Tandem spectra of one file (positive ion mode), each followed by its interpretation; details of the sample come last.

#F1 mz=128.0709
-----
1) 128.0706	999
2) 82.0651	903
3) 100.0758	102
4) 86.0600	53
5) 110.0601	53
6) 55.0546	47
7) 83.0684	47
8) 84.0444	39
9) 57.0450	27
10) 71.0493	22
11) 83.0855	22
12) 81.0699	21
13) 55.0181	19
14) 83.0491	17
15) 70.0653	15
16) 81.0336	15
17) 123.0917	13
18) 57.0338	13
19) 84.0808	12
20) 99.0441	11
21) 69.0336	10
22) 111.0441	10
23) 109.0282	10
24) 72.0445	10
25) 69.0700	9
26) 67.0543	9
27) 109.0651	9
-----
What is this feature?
Main product ions: 110.0601 C6H8NO+, 100.0758 C5H10NO+, 86.0600 C4H8NO+, 84.0444 C4H6NO+, 82.0651 C5H8N+, 55.0546 C4H7+. Composition C6H10NO2+; not identified further. Elutes at 5.1 min.

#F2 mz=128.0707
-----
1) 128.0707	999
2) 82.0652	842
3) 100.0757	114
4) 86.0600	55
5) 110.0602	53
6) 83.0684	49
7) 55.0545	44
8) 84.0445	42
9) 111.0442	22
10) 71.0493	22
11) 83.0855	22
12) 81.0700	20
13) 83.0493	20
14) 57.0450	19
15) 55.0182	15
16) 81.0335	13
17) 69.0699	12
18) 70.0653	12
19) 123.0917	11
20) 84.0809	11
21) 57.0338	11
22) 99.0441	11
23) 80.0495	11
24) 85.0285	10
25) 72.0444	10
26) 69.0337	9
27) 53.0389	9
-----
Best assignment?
Assigned ions: 110.0602 C6H8NO+, 100.0757 C5H10NO+, 86.0600 C4H8NO+, 82.0652 C5H8N+. Composition C6H10NO2+; not identified further. Elutes at 4.8 min.

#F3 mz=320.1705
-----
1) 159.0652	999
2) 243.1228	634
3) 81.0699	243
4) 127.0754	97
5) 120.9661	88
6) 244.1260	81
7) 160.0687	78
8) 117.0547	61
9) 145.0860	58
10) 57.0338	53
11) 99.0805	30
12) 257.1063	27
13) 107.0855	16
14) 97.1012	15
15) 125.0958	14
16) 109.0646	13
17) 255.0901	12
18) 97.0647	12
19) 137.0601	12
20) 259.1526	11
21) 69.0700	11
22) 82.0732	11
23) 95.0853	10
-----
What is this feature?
Assigned ions: 243.1228 C12H19O5+, 159.0652 C7H11O4+, 81.0699 C6H9+. Likely formula C14H22O7 ([M+NH4]+, ion C14H26NO7+). Likely class: Glycerolipids. Elutes at 4.9 min.

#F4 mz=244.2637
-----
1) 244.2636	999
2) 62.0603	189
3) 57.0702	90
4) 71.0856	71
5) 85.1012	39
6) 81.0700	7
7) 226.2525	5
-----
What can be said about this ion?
Main product ions: 85.1012 C6H13+, 71.0856 C5H11+, 62.0603 C2H8NO+, 57.0702 C4H9+. Likely formula C15H33NO ([M+H]+, ion C15H34NO+). Elutes at 5.5 min.
Chance of each structure for C15H33NO [M+H]+: 2-(tridecan-2-ylamino)ethanol, CCCCCCCCCCCC(C)NCCO 0.16; something else 0.84

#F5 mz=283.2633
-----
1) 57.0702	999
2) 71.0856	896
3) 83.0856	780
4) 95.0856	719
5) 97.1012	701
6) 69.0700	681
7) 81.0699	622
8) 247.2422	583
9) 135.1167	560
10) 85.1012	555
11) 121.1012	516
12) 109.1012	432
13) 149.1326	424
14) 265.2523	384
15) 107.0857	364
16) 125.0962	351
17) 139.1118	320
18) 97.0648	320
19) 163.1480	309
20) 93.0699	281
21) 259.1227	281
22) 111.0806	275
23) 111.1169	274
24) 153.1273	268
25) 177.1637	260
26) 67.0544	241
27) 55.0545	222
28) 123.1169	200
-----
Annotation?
Peaks explained: 71.0856 C5H11+, 57.0702 C4H9+. Composition C18H35O2+; not identified further. Elutes at 4.8 min.

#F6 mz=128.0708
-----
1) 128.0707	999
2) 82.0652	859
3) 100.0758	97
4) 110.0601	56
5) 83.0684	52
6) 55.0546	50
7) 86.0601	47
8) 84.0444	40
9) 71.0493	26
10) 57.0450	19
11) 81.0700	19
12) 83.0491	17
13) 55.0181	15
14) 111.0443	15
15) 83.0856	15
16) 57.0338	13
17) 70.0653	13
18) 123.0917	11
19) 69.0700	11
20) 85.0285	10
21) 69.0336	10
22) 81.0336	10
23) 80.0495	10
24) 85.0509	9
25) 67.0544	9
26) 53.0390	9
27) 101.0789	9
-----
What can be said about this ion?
Assigned ions: 110.0601 C6H8NO+, 100.0758 C5H10NO+, 82.0652 C5H8N+. Composition C6H10NO2+; not identified further. Likely class: Carboxylic acids and derivatives. Elutes at 5.0 min.

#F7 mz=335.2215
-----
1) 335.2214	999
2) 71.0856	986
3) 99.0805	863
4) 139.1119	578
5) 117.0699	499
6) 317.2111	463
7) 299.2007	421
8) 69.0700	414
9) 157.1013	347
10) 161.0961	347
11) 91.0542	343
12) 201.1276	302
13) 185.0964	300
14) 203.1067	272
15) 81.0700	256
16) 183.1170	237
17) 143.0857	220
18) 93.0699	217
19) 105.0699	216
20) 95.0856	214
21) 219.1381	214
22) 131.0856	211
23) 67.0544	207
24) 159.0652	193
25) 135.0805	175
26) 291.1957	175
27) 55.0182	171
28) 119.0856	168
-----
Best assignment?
Assigned ions: 99.0805 C6H11O+, 71.0856 C5H11+. Composition C20H31O4+; not identified further. Elutes at 5.0 min.

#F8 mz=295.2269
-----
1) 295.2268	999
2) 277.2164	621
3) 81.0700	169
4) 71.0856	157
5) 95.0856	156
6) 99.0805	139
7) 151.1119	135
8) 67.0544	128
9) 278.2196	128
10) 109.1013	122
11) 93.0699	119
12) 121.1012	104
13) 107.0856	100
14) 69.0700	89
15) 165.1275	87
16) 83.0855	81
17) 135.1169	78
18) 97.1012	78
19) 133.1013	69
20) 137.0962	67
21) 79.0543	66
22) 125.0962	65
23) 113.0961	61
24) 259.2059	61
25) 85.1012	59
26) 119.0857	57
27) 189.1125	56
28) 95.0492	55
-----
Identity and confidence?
Fragment formulas: 277.2164 C18H29O2+, 81.0700 C6H9+, 71.0856 C5H11+. Composition C18H31O3+; not identified further. Elutes at 5.7 min.

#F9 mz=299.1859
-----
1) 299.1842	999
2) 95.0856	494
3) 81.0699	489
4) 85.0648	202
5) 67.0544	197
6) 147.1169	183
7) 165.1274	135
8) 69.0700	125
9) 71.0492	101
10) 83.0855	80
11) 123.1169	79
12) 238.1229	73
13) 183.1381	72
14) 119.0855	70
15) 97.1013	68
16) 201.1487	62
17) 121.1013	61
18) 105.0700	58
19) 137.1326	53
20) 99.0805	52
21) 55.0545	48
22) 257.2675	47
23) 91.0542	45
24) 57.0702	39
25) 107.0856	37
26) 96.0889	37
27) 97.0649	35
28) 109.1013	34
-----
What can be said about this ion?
Fragment formulas: 95.0856 C7H11+, 85.0648 C5H9O+, 81.0699 C6H9+. Composition C16H27O5+; not identified further. Elutes at 5.4 min.

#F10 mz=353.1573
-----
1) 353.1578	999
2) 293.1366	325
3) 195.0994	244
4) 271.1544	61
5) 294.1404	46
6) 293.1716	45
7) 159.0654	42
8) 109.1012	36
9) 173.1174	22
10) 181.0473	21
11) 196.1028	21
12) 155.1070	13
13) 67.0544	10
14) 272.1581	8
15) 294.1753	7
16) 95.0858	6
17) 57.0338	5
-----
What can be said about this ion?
Fragments: 293.1366 C14H22NaO5+, 271.1544 C14H23O5+, 195.0994 C9H16NaO3+. Likely formula C16H26O7 ([M+Na]+, ion C16H26NaO7+). Likely class: Glycerolipids. Elutes at 5.7 min.

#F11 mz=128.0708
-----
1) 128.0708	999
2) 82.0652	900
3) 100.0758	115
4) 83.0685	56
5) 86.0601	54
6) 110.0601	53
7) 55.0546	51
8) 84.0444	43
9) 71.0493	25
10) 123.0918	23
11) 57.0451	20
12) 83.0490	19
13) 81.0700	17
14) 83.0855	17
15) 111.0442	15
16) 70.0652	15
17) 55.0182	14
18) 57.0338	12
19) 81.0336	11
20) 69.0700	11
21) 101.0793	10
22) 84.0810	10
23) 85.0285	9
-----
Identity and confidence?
Peaks explained: 110.0601 C6H8NO+, 100.0758 C5H10NO+, 86.0601 C4H8NO+, 82.0652 C5H8N+. Composition C6H10NO2+; not identified further. Likely class: Carboxylic acids and derivatives. Elutes at 5.7 min.

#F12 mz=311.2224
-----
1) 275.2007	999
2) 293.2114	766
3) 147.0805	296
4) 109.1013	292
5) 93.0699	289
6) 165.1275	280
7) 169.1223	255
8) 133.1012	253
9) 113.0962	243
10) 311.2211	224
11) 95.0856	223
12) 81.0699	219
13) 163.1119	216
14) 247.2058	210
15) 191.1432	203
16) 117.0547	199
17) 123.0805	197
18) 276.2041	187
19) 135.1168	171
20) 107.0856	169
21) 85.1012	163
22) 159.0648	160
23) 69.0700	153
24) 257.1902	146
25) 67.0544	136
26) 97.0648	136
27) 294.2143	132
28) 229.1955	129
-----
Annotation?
Fragment formulas: 293.2114 C18H29O3+, 275.2007 C18H27O2+. Composition C18H31O4+; not identified further. Elutes at 5.5 min.

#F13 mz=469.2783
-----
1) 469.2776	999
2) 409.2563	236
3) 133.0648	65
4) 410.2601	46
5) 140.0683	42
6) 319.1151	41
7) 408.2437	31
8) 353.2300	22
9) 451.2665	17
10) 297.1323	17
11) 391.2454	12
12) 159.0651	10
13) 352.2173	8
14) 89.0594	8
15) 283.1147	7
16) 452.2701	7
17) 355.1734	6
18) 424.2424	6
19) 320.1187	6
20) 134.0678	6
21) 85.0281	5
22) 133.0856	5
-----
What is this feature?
Fragment formulas: 451.2665 C23H40NaO7+, 409.2563 C21H38NaO6+, 391.2454 C21H36NaO5+, 353.2300 C18H34NaO5+, 159.0651 C7H11O4+, 133.0648 C9H9O+. Likely formula C23H42O8 ([M+Na]+, ion C23H42NaO8+). Likely class: Fatty Acyls. Elutes at 5.7 min.

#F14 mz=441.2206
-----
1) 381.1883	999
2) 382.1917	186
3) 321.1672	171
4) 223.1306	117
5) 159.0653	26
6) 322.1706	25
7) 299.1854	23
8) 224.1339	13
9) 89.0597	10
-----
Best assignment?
No annotation. Elutes at 5.0 min.

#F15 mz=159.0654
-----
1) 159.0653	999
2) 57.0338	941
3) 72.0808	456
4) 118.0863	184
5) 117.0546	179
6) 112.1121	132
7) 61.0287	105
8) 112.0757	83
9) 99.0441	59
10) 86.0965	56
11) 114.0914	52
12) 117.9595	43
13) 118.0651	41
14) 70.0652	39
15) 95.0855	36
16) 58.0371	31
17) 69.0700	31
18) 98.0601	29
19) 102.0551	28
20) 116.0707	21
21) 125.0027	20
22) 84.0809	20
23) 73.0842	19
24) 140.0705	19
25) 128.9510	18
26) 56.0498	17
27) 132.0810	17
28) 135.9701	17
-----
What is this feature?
Fragments: 117.0546 C5H9O3+, 57.0338 C3H5O+. Composition C7H11O4+; not identified further. May be an in-source fragment. Elutes at 5.2 min.

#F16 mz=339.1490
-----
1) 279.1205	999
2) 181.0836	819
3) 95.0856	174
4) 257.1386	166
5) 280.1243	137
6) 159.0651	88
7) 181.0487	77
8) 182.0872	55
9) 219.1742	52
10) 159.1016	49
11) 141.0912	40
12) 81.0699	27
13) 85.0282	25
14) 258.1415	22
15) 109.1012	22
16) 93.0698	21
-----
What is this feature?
No annotation. Elutes at 5.2 min.

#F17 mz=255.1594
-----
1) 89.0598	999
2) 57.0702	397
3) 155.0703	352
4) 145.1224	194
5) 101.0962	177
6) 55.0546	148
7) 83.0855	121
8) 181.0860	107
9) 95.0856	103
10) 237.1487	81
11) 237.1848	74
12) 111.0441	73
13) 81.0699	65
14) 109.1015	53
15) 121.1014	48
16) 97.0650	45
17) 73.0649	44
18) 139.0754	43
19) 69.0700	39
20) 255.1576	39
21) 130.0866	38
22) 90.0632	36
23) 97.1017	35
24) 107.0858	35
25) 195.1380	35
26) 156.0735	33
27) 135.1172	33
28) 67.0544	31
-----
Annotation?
Main product ions: 155.0703 C8H11O3+, 57.0702 C4H9+. Ion formula probably C14H23O4+. Elutes at 5.0 min.

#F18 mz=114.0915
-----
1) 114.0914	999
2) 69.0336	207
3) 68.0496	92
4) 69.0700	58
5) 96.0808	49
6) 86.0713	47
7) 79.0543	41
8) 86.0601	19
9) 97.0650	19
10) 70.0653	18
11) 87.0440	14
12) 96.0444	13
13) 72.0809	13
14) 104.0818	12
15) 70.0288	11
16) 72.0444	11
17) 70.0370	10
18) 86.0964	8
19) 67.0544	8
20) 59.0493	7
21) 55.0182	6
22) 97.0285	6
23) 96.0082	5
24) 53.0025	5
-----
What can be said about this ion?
Fragment formulas: 96.0808 C6H10N+, 86.0601 C4H8NO+, 79.0543 C6H7+, 69.0700 C5H9+, 69.0336 C4H5O+, 68.0496 C4H6N+. Composition C6H12NO+; not identified further. Elutes at 5.1 min.

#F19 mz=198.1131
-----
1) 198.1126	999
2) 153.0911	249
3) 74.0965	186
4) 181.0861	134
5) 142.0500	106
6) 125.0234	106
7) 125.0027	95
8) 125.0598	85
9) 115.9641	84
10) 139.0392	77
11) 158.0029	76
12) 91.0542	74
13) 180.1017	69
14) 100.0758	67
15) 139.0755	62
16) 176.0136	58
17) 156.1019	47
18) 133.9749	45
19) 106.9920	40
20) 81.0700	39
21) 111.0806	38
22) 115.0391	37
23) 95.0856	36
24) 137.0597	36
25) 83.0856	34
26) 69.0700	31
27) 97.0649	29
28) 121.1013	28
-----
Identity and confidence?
Fragments: 181.0861 C10H13O3+, 153.0911 C9H13O2+, 142.0500 C6H8NO3+, 125.0598 C7H9O2+, 125.0234 C6H5O3+, 74.0965 C4H12N+. Composition C10H16NO3+; not identified further. Elutes at 5.0 min.

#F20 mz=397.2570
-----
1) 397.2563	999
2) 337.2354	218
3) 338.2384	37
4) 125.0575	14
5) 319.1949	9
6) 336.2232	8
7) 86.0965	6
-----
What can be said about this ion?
Likely formula C20H38O6 ([M+Na]+, ion C20H38NaO6+). Elutes at 5.6 min.

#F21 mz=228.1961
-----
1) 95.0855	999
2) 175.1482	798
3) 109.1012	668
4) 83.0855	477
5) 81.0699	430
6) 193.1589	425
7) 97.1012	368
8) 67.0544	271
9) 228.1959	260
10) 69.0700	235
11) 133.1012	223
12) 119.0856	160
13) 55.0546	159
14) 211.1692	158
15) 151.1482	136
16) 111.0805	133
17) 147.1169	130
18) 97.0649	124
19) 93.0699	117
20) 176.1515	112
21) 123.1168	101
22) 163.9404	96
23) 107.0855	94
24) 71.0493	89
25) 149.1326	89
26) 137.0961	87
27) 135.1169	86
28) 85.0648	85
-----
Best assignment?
Main product ions: 175.1482 C13H19+, 109.1012 C8H13+, 95.0855 C7H11+, 83.0855 C6H11+. Composition C13H26NO2+; not identified further. Elutes at 5.4 min.

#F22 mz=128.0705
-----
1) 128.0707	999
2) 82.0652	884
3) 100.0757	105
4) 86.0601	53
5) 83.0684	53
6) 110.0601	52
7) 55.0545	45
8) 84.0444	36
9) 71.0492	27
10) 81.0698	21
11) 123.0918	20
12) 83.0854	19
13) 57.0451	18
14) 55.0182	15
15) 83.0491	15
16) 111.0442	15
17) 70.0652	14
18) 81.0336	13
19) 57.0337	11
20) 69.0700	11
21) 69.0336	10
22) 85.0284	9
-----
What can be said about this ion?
Main product ions: 110.0601 C6H8NO+, 100.0757 C5H10NO+, 86.0601 C4H8NO+, 82.0652 C5H8N+. Composition C6H10NO2+; not identified further. Likely class: Carboxylic acids and derivatives. Elutes at 5.4 min.

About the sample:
Sample origin: Baboon
Instrument: Q Exactive
Preparation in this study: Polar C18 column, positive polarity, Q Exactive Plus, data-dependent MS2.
Study design: Untargeted LC-MS/MS profiling of baboon blood samples run in positive mode with a pooled QC.
This injection: method: Polar C18, positive polarity, Q Exactive Plus, ddMS2; material: blood
Dataset: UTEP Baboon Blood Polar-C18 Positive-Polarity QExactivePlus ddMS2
